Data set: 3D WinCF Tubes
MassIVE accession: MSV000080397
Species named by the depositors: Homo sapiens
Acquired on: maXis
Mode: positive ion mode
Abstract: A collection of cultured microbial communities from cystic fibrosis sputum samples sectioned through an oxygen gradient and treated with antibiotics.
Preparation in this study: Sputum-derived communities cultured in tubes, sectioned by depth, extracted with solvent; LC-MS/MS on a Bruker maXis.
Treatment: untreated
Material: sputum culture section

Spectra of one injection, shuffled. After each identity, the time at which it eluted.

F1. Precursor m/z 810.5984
57.929 17
86.095 17 C5H12N+
87.046 17
130.077 17
146.976 24
184.073 100
480.250 18
639.375 17
709.565 16
808.592 27
F2. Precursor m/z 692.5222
117.090 15 C6H13O2+
184.072 100
320.216 15
381.293 20
385.234 28 C17H38O7P+
549.491 27
550.484 28 C34H64NO4+
551.503 58 C35H67O4+
679.459 13
690.495 15
F3. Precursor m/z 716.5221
111.114 18
121.099 15
135.117 23 C10H15+
184.074 30
339.289 16 C21H39O3+
575.506 100 C37H67O4+
576.504 53
577.517 92 C37H69O4+
713.547 15
714.498 15
F4. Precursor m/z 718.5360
109.102 13 C8H13+
109.120 12
184.072 36
283.297 12 C19H39O+
438.376 12
575.504 52 C37H67O4+
576.502 23
577.513 100 C37H69O4+
578.513 50 C36H68NO4+
603.534 13
F5. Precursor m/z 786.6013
86.095 9 C5H12N+
171.098 9
184.072 100
185.076 9
195.001 17
203.126 11 C10H19O4+
575.504 13 C37H67O4+
783.582 9
784.574 19
786.593 16 C44H85NO8P+ precursor

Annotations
F1 (810.5984): Level 3: PC 38:4 | C46H84NO8P | [M+H]+. tR 729 s.
F2 (692.5222): Ion formula C37H75NO8P+; adduct and structure open. (p = 1.00). tR 544 s.
F3 (716.5221): Ion formula C39H75NO8P+; adduct and structure open. (p = 0.99). tR 684 s.
F4 (718.5360): Ion formula C39H77NO8P+; adduct and structure open. Likely class: Glycerophospholipids. tR 726 s.
F5 (786.6013): Ion formula C44H85NO8P+; adduct and structure open. Likely class: Glycerophospholipids. (p = 0.90). tR 707 s.
